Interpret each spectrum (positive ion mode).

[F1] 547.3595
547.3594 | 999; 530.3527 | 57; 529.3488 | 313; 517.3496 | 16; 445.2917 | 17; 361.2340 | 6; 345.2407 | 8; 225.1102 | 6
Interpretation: Likely formula C30H52O7 ([M+Na]+, ion C30H52NaO7+). Class: Prenol lipids. (p = 0.99). Retention time: 6.0 min.
Peak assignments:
  m/z 445.2917 C25H42NaO5+
  m/z 517.3496 C29H50NaO6+
  m/z 529.3488 C30H50NaO6+
  m/z 547.3594 C30H52NaO7+ (precursor)

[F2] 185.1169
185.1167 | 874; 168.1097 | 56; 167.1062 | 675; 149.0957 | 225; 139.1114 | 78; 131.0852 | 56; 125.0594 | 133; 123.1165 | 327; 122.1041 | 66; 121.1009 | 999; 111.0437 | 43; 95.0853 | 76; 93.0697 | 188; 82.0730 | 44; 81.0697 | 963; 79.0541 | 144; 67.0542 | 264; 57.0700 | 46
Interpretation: Likely formula C10H16O3 ([M+H]+, ion C10H17O3+). (p = 0.94). Retention time: 6.3 min.
Peak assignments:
  m/z 57.0700 C4H9+
  m/z 67.0542 C5H7+
  m/z 79.0541 C6H7+
  m/z 81.0697 C6H9+
  m/z 93.0697 C7H9+
  m/z 95.0853 C7H11+
  m/z 111.0437 C6H7O2+
  m/z 121.1009 C9H13+
  m/z 123.1165 C9H15+
  m/z 125.0594 C7H9O2+
  m/z 131.0852 C10H11+
  m/z 139.1114 C9H15O+
  m/z 149.0957 C10H13O+
  m/z 167.1062 C10H15O2+
  m/z 185.1167 C10H17O3+ (precursor)

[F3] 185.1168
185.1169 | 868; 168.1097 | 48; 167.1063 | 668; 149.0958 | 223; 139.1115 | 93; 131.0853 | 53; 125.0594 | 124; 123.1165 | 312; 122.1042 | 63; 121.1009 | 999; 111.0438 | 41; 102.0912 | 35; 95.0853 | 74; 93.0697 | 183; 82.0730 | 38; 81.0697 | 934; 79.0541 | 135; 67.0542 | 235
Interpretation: Likely formula C10H16O3 ([M+H]+, ion C10H17O3+). (p = 0.94). Retention time: 5.9 min.
Peak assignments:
  m/z 67.0542 C5H7+
  m/z 79.0541 C6H7+
  m/z 81.0697 C6H9+
  m/z 93.0697 C7H9+
  m/z 95.0853 C7H11+
  m/z 111.0438 C6H7O2+
  m/z 121.1009 C9H13+
  m/z 123.1165 C9H15+
  m/z 125.0594 C7H9O2+
  m/z 131.0853 C10H11+
  m/z 139.1115 C9H15O+
  m/z 149.0958 C10H13O+
  m/z 167.1063 C10H15O2+
  m/z 185.1169 C10H17O3+ (precursor)

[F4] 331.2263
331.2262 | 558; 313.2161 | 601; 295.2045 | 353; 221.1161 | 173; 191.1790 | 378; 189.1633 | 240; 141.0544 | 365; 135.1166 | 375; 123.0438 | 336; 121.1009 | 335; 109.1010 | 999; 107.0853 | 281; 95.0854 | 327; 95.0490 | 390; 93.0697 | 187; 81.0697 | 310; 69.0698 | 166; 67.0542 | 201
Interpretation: Ion formula C21H31O3+; adduct and structure open. Class: Prenol lipids. (p = 1.00). Retention time: 5.9 min.
Peak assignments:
  m/z 67.0542 C5H7+
  m/z 69.0698 C5H9+
  m/z 81.0697 C6H9+
  m/z 93.0697 C7H9+
  m/z 95.0490 C6H7O+
  m/z 95.0854 C7H11+
  m/z 107.0853 C8H11+
  m/z 109.1010 C8H13+
  m/z 121.1009 C9H13+
  m/z 123.0438 C7H7O2+
  m/z 135.1166 C10H15+
  m/z 141.0544 C7H9O3+
  m/z 189.1633 C14H21+
  m/z 191.1790 C14H23+
  m/z 221.1161 C13H17O3+
  m/z 295.2045 C21H27O+
  m/z 313.2161 C21H29O2+
  m/z 331.2262 C21H31O3+ (precursor)

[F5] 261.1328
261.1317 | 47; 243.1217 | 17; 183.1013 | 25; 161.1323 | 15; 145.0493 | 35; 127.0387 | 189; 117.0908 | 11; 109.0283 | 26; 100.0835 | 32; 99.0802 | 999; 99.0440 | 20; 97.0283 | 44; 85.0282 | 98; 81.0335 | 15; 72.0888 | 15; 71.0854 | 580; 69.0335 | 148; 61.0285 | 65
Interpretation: Ion formula C12H21O6+; adduct and structure open. (p = 1.00). Retention time: 6.2 min.
Peak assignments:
  m/z 61.0285 C2H5O2+
  m/z 69.0335 C4H5O+
  m/z 71.0854 C5H11+
  m/z 85.0282 C4H5O2+
  m/z 97.0283 C5H5O2+
  m/z 99.0802 C6H11O+
  m/z 127.0387 C6H7O3+
  m/z 261.1317 C12H21O6+ (precursor)

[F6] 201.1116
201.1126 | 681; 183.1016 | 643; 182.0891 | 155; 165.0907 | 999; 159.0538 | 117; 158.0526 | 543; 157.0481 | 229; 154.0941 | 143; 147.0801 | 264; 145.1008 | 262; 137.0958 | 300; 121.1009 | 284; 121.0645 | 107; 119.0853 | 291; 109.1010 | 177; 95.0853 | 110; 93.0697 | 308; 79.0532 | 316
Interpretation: Likely formula C10H16O4 ([M+H]+, ion C10H17O4+). (p = 0.95). Retention time: 6.3 min.
Peak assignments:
  m/z 79.0532 C6H7+
  m/z 93.0697 C7H9+
  m/z 95.0853 C7H11+
  m/z 109.1010 C8H13+
  m/z 119.0853 C9H11+
  m/z 121.0645 C8H9O+
  m/z 121.1009 C9H13+
  m/z 137.0958 C9H13O+
  m/z 147.0801 C10H11O+
  m/z 165.0907 C10H13O2+
  m/z 183.1016 C10H15O3+
  m/z 201.1126 C10H17O4+ (precursor)

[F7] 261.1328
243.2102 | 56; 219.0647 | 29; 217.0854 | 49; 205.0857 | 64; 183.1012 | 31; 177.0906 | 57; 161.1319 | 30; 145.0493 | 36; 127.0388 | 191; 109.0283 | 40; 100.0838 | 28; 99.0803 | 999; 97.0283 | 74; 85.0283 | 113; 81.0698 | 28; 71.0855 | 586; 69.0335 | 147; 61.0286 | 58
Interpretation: Ion formula C12H21O6+; adduct and structure open. (p = 1.00). Retention time: 6.4 min.
Peak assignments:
  m/z 61.0286 C2H5O2+
  m/z 69.0335 C4H5O+
  m/z 71.0855 C5H11+
  m/z 85.0283 C4H5O2+
  m/z 97.0283 C5H5O2+
  m/z 99.0803 C6H11O+
  m/z 127.0388 C6H7O3+
  m/z 177.0906 C11H13O2+

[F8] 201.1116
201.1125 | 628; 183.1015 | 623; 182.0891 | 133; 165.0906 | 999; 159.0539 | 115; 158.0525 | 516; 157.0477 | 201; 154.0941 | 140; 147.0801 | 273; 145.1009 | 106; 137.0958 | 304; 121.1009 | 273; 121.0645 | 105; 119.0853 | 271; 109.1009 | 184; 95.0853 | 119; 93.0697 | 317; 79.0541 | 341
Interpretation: Likely formula C10H16O4 ([M+H]+, ion C10H17O4+). (p = 0.95). Retention time: 6.1 min.
Peak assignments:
  m/z 79.0541 C6H7+
  m/z 93.0697 C7H9+
  m/z 95.0853 C7H11+
  m/z 109.1009 C8H13+
  m/z 119.0853 C9H11+
  m/z 121.0645 C8H9O+
  m/z 121.1009 C9H13+
  m/z 137.0958 C9H13O+
  m/z 147.0801 C10H11O+
  m/z 165.0906 C10H13O2+
  m/z 183.1015 C10H15O3+
  m/z 201.1125 C10H17O4+ (precursor)

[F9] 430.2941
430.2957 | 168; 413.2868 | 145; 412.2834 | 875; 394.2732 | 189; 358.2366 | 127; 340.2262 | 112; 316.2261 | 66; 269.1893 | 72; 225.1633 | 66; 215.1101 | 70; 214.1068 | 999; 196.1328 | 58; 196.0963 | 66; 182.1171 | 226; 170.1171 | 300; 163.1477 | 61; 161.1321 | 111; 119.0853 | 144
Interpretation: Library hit: CCC(C)c1c(O)c(C(=O)C2C3C(C)CC(C)CC3C=CC2C2(C)OC2C)c(O)n1C; C26H39NO4; [M+H]+. A positional isomer or stereoisomer could give the same spectrum. Retention time: 6.1 min.
Peak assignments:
  m/z 119.0853 C9H11+
  m/z 161.1321 C12H17+
  m/z 163.1477 C12H19+
  m/z 170.1171 C9H16NO2+ (*c1c(O)c(C(C)CC)n(C)c1O)
  m/z 182.1171 C10H16NO2+
  m/z 196.0963 C10H14NO3+ (*C(=O)c1c(O)c(C(C)CC)n(C)c1O)
  m/z 196.1328 C11H18NO2+
  m/z 214.1068 C10H16NO4+
  m/z 225.1633 C17H21+
  m/z 316.2261 C20H30NO2+
  m/z 340.2262 C22H30NO2+
  m/z 358.2366 C22H32NO3+ (*C1C=CC2CC(C)CC(C)C2C1C(=O)c1c(O)c(C(C)CC)n(C)c1O)
  m/z 394.2732 C26H36NO2+
  m/z 412.2834 C26H38NO3+
  m/z 430.2957 C26H40NO4+ (precursor)

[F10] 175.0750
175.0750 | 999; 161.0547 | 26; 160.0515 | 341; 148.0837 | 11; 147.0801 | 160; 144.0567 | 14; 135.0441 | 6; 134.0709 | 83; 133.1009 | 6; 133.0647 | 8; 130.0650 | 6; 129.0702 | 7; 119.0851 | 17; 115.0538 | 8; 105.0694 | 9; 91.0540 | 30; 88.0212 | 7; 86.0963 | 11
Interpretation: Ion formula C11H11O2+; adduct and structure open. (p = 1.00). Retention time: 6.4 min.
Peak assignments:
  m/z 91.0540 C7H7+
  m/z 119.0851 C9H11+
  m/z 147.0801 C10H11O+
  m/z 160.0515 C10H8O2+•
  m/z 175.0750 C11H11O2+ (precursor)

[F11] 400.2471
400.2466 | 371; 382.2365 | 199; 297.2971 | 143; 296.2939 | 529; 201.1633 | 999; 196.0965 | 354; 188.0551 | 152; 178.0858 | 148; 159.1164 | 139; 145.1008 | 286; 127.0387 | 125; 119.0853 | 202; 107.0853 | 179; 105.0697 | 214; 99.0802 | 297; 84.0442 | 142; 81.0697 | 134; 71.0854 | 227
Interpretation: Likely formula C24H33NO4 ([M+H]+, ion C24H34NO4+). (p = 0.90). Retention time: 6.4 min.
Ranked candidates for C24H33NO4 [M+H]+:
  CC=CC=CC1C=CC2CC(C)CCC2C1(C)C(=O)C1C(=O)NC(C(C)O)C1=O, p=0.26
  CC=CC=CC1C=CC2CC(C)CCC2C1(C)C(O)=C1C(=O)C(CO)N(C)C1=O, p=0.16
  not listed, p=0.58
Peak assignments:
  m/z 71.0854 C5H11+
  m/z 81.0697 C6H9+
  m/z 84.0442 C4H6NO+
  m/z 99.0802 C6H11O+
  m/z 105.0697 C8H9+
  m/z 107.0853 C8H11+
  m/z 119.0853 C9H11+
  m/z 127.0387 C6H7O3+
  m/z 145.1008 C11H13+
  m/z 159.1164 C12H15+
  m/z 178.0858 C10H12NO2+
  m/z 196.0965 C10H14NO3+
  m/z 201.1633 C15H21+
  m/z 382.2365 C24H32NO3+
  m/z 400.2466 C24H34NO4+ (precursor)

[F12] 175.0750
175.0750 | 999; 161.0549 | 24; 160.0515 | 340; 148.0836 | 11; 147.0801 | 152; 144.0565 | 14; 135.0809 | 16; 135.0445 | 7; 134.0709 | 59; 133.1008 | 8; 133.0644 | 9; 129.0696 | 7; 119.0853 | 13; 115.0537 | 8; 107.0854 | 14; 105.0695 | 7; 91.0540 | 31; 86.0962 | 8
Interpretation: Ion formula C11H11O2+; adduct and structure open. (p = 1.00). Retention time: 6.0 min.
Peak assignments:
  m/z 91.0540 C7H7+
  m/z 147.0801 C10H11O+
  m/z 160.0515 C10H8O2+•
  m/z 175.0750 C11H11O2+ (precursor)

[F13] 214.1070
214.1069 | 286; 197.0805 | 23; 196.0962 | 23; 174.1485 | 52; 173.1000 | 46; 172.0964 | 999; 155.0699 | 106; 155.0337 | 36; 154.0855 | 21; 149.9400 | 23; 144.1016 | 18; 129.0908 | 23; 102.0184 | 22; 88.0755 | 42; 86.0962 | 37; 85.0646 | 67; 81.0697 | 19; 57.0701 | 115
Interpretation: Ion formula C10H16NO4+; adduct and structure open. (p = 1.00). Retention time: 6.4 min.
Peak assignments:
  m/z 57.0701 C4H9+
  m/z 85.0646 C5H9O+
  m/z 88.0755 C4H10NO+
  m/z 155.0699 C8H11O3+
  m/z 172.0964 C8H14NO3+
  m/z 214.1069 C10H16NO4+ (precursor)

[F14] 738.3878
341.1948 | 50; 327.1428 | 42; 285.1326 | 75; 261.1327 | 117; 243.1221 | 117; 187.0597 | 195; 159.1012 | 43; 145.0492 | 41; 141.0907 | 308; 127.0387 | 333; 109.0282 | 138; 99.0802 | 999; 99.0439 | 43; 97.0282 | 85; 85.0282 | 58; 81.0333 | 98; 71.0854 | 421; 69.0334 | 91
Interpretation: Likely formula C34H56O16 ([M+NH4]+, ion C34H60NO16+). (p = 0.96). Retention time: 6.3 min.
Peak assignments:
  m/z 69.0334 C4H5O+
  m/z 71.0854 C5H11+
  m/z 81.0333 C5H5O+
  m/z 85.0282 C4H5O2+
  m/z 97.0282 C5H5O2+
  m/z 99.0439 C5H7O2+
  m/z 99.0802 C6H11O+
  m/z 109.0282 C6H5O2+
  m/z 127.0387 C6H7O3+
  m/z 141.0907 C8H13O2+
  m/z 145.0492 C6H9O4+
  m/z 159.1012 C8H15O3+
  m/z 187.0597 C8H11O5+
  m/z 243.1221 C12H19O5+
  m/z 261.1327 C12H21O6+
  m/z 285.1326 C14H21O6+
  m/z 327.1428 C16H23O7+
  m/z 341.1948 C18H29O6+

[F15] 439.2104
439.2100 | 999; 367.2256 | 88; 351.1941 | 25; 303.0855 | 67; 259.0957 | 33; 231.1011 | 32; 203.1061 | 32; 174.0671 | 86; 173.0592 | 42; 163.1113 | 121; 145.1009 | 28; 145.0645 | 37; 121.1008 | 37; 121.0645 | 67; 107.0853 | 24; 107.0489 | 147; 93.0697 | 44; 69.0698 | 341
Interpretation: Ion formula C26H31O6+; adduct and structure open. (p = 0.97). Retention time: 6.3 min.
Peak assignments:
  m/z 69.0698 C5H9+
  m/z 93.0697 C7H9+
  m/z 107.0489 C7H7O+
  m/z 107.0853 C8H11+
  m/z 121.0645 C8H9O+
  m/z 121.1008 C9H13+
  m/z 145.0645 C10H9O+
  m/z 145.1009 C11H13+
  m/z 163.1113 C11H15O+
  m/z 173.0592 C11H9O2+
  m/z 174.0671 C11H10O2+•
  m/z 203.1061 C13H15O2+
  m/z 231.1011 C14H15O3+
  m/z 259.0957 C15H15O4+
  m/z 303.0855 C16H15O6+
  m/z 351.1941 C23H27O3+
  m/z 367.2256 C24H31O3+
  m/z 439.2100 C26H31O6+ (precursor)

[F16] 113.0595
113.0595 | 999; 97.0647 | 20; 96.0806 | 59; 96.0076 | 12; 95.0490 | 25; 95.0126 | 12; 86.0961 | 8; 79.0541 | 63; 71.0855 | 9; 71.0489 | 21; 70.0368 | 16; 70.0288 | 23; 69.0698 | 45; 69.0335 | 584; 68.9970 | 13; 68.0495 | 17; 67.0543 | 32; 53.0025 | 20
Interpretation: Ion formula C6H9O2+; adduct and structure open. (p = 1.00). Retention time: 6.4 min.
Peak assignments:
  m/z 67.0543 C5H7+
  m/z 69.0335 C4H5O+
  m/z 69.0698 C5H9+
  m/z 95.0490 C6H7O+
  m/z 113.0595 C6H9O2+ (precursor)

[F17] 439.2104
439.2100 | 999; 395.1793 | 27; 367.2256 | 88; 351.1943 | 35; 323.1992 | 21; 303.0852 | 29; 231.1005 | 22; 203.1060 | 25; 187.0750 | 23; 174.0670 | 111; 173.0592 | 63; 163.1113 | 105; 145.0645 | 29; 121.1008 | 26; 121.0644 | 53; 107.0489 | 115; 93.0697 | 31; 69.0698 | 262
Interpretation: Ion formula C26H31O6+; adduct and structure open. (p = 0.97). Retention time: 6.1 min.
Peak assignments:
  m/z 69.0698 C5H9+
  m/z 93.0697 C7H9+
  m/z 107.0489 C7H7O+
  m/z 121.0644 C8H9O+
  m/z 121.1008 C9H13+
  m/z 145.0645 C10H9O+
  m/z 163.1113 C11H15O+
  m/z 173.0592 C11H9O2+
  m/z 174.0670 C11H10O2+•
  m/z 187.0750 C12H11O2+
  m/z 203.1060 C13H15O2+
  m/z 231.1005 C14H15O3+
  m/z 303.0852 C16H15O6+
  m/z 323.1992 C22H27O2+
  m/z 351.1943 C23H27O3+
  m/z 367.2256 C24H31O3+
  m/z 439.2100 C26H31O6+ (precursor)

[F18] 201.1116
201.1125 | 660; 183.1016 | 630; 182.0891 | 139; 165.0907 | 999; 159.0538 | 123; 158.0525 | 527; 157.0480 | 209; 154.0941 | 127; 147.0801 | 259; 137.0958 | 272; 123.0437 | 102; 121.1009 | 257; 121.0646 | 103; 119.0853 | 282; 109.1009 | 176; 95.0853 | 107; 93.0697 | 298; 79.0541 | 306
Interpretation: Likely formula C10H16O4 ([M+H]+, ion C10H17O4+). (p = 0.95). Retention time: 6.0 min.
Peak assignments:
  m/z 79.0541 C6H7+
  m/z 93.0697 C7H9+
  m/z 95.0853 C7H11+
  m/z 109.1009 C8H13+
  m/z 119.0853 C9H11+
  m/z 121.0646 C8H9O+
  m/z 121.1009 C9H13+
  m/z 123.0437 C7H7O2+
  m/z 137.0958 C9H13O+
  m/z 147.0801 C10H11O+
  m/z 165.0907 C10H13O2+
  m/z 183.1016 C10H15O3+
  m/z 201.1125 C10H17O4+ (precursor)

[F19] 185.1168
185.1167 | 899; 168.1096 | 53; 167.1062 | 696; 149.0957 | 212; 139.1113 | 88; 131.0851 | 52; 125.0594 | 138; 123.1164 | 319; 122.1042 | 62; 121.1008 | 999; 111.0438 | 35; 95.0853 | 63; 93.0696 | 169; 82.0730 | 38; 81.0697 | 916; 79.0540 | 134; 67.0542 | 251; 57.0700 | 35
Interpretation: Likely formula C10H16O3 ([M+H]+, ion C10H17O3+). (p = 0.94). Retention time: 6.1 min.
Peak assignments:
  m/z 67.0542 C5H7+
  m/z 79.0540 C6H7+
  m/z 81.0697 C6H9+
  m/z 93.0696 C7H9+
  m/z 95.0853 C7H11+
  m/z 121.1008 C9H13+
  m/z 123.1164 C9H15+
  m/z 125.0594 C7H9O2+
  m/z 131.0851 C10H11+
  m/z 139.1113 C9H15O+
  m/z 149.0957 C10H13O+
  m/z 167.1062 C10H15O2+
  m/z 185.1167 C10H17O3+ (precursor)

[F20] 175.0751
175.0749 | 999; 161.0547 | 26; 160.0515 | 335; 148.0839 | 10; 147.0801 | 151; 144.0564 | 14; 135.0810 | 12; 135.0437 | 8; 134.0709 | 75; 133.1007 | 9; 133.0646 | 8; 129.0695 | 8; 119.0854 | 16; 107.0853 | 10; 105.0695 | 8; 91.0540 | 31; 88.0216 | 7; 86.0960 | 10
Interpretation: Ion formula C11H11O2+; adduct and structure open. (p = 1.00). Retention time: 6.2 min.
Peak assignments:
  m/z 91.0540 C7H7+
  m/z 119.0854 C9H11+
  m/z 147.0801 C10H11O+
  m/z 160.0515 C10H8O2+•
  m/z 175.0749 C11H11O2+ (precursor)

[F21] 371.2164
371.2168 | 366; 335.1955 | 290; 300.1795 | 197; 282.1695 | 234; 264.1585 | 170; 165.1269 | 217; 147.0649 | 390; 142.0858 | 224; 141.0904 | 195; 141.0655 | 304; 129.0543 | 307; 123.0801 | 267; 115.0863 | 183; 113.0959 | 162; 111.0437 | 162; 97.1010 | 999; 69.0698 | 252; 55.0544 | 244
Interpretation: Best formula C18H30N2O6 as [M+H]+; not identified further. Retention time: 6.4 min.
Peak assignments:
  m/z 55.0544 C4H7+
  m/z 69.0698 C5H9+
  m/z 97.1010 C7H13+
  m/z 111.0437 C6H7O2+
  m/z 113.0959 C7H13O+
  m/z 115.0863 C5H11N2O+
  m/z 123.0801 C8H11O+
  m/z 129.0543 C6H9O3+
  m/z 141.0655 C6H9N2O2+
  m/z 141.0904 C8H13O2+
  m/z 142.0858 C7H12NO2+
  m/z 147.0649 C6H11O4+
  m/z 165.1269 C11H17O+
  m/z 264.1585 C15H22NO3+
  m/z 282.1695 C15H24NO4+
  m/z 300.1795 C15H26NO5+
  m/z 335.1955 C18H27N2O4+
  m/z 371.2168 C18H31N2O6+ (precursor)

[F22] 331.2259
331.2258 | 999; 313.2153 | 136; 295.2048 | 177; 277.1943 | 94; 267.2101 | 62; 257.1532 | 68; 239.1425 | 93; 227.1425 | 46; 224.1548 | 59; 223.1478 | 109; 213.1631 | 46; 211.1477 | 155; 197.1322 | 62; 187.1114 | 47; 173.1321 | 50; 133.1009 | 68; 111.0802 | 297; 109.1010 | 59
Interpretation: Ion formula C21H31O3+; adduct and structure open. (p = 1.00). Retention time: 6.3 min.
Peak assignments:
  m/z 109.1010 C8H13+
  m/z 111.0802 C7H11O+
  m/z 133.1009 C10H13+
  m/z 173.1321 C13H17+
  m/z 187.1114 C13H15O+
  m/z 197.1322 C15H17+
  m/z 211.1477 C16H19+
  m/z 213.1631 C16H21+
  m/z 224.1548 C17H20+•
  m/z 227.1425 C16H19O+
  m/z 257.1532 C17H21O2+
  m/z 267.2101 C20H27+
  m/z 277.1943 C21H25+
  m/z 295.2048 C21H27O+
  m/z 313.2153 C21H29O2+
  m/z 331.2258 C21H31O3+ (precursor)

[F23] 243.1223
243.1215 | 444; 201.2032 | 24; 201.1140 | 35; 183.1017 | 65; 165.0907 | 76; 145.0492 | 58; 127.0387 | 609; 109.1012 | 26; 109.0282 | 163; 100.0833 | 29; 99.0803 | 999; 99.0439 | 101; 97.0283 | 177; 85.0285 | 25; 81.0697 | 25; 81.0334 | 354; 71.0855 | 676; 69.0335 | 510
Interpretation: Ion formula C12H19O5+; adduct and structure open. (p = 1.00). Retention time: 6.2 min.
Peak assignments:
  m/z 69.0335 C4H5O+
  m/z 71.0855 C5H11+
  m/z 81.0334 C5H5O+
  m/z 97.0283 C5H5O2+
  m/z 99.0439 C5H7O2+
  m/z 99.0803 C6H11O+
  m/z 109.0282 C6H5O2+
  m/z 127.0387 C6H7O3+
  m/z 145.0492 C6H9O4+
  m/z 165.0907 C10H13O2+
  m/z 183.1017 C10H15O3+
  m/z 243.1215 C12H19O5+ (precursor)

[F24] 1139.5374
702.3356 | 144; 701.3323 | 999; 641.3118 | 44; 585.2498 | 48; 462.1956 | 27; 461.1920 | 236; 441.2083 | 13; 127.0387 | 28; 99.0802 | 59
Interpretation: No annotation. Retention time: 6.2 min.

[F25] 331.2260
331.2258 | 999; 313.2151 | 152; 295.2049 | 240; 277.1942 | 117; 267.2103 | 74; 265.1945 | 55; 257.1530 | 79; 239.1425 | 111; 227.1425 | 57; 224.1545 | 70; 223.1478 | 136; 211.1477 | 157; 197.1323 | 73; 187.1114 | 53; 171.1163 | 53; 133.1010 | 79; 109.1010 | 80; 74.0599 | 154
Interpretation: Ion formula C21H31O3+; adduct and structure open. (p = 0.93). Retention time: 6.4 min.
Ranked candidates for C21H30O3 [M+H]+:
  Bezisterim, C#CC1(O)CCC2C3C(O)C=C4CC(O)CCC4(C)C3CCC21C, p=0.12
  CC=C(C)C1C(C)=CC2C(O)CCC(C)C2C1=CC=CCC(=O)O, p=0.07
  not listed, p=0.81
Peak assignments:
  m/z 109.1010 C8H13+
  m/z 133.1010 C10H13+
  m/z 171.1163 C13H15+
  m/z 187.1114 C13H15O+
  m/z 197.1323 C15H17+
  m/z 211.1477 C16H19+
  m/z 224.1545 C17H20+•
  m/z 227.1425 C16H19O+
  m/z 257.1530 C17H21O2+
  m/z 265.1945 C20H25+
  m/z 267.2103 C20H27+
  m/z 277.1942 C21H25+
  m/z 295.2049 C21H27O+
  m/z 313.2151 C21H29O2+
  m/z 331.2258 C21H31O3+ (precursor)

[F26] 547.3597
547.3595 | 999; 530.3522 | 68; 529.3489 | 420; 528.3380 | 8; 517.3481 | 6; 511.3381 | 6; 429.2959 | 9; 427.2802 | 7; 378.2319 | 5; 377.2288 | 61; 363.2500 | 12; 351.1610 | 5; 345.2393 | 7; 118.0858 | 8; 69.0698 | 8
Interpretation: Likely formula C30H52O7 ([M+Na]+, ion C30H52NaO7+). (p = 0.99). Retention time: 6.3 min.
Peak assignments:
  m/z 377.2288 C20H34NaO5+
  m/z 529.3489 C30H50NaO6+
  m/z 547.3595 C30H52NaO7+ (precursor)

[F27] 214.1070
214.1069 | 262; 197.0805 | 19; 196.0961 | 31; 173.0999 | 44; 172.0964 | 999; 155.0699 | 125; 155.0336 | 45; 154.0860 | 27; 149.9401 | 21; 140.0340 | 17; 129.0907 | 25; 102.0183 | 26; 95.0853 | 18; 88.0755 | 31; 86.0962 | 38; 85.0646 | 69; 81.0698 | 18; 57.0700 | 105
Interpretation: Ion formula C10H16NO4+; adduct and structure open. (p = 1.00). Retention time: 6.2 min.
Peak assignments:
  m/z 57.0700 C4H9+
  m/z 85.0646 C5H9O+
  m/z 155.0336 C7H7O4+
  m/z 155.0699 C8H11O3+
  m/z 172.0964 C8H14NO3+
  m/z 214.1069 C10H16NO4+ (precursor)

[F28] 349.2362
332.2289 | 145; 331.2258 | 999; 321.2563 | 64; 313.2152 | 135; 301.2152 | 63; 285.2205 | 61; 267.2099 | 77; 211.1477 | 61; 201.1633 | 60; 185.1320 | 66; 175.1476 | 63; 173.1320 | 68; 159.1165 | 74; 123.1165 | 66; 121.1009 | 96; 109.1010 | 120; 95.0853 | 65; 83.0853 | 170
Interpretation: Likely formula C21H32O4 ([M+H]+, ion C21H33O4+). (p = 0.94). Retention time: 6.2 min.
Peak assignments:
  m/z 83.0853 C6H11+
  m/z 95.0853 C7H11+
  m/z 109.1010 C8H13+
  m/z 121.1009 C9H13+
  m/z 123.1165 C9H15+
  m/z 159.1165 C12H15+
  m/z 173.1320 C13H17+
  m/z 175.1476 C13H19+
  m/z 185.1320 C14H17+
  m/z 201.1633 C15H21+
  m/z 267.2099 C20H27+
  m/z 285.2205 C20H29O+
  m/z 301.2152 C20H29O2+
  m/z 313.2152 C21H29O2+
  m/z 331.2258 C21H31O3+

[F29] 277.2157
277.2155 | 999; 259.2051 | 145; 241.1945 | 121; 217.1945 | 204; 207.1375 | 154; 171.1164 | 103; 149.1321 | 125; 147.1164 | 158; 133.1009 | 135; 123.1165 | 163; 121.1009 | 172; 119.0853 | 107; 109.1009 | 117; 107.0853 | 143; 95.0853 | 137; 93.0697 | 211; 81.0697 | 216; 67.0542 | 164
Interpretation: Ion formula C18H29O2+; adduct and structure open. Class: Fatty Acyls. May be an in-source fragment. (p = 1.00). Retention time: 6.1 min.
Peak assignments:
  m/z 67.0542 C5H7+
  m/z 81.0697 C6H9+
  m/z 93.0697 C7H9+
  m/z 95.0853 C7H11+
  m/z 107.0853 C8H11+
  m/z 109.1009 C8H13+
  m/z 119.0853 C9H11+
  m/z 121.1009 C9H13+
  m/z 123.1165 C9H15+
  m/z 133.1009 C10H13+
  m/z 147.1164 C11H15+
  m/z 149.1321 C11H17+
  m/z 207.1375 C13H19O2+
  m/z 217.1945 C16H25+
  m/z 241.1945 C18H25+
  m/z 259.2051 C18H27O+
  m/z 277.2155 C18H29O2+ (precursor)

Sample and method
Sample origin: Alternaria
Instrument: Q Exactive
Preparation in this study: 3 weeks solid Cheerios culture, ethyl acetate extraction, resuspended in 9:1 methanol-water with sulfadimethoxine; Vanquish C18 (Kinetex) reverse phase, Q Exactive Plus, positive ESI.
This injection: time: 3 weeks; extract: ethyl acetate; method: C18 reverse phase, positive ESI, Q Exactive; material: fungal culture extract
Project: Chemical and Genetic Fungal Diversity
MassIVE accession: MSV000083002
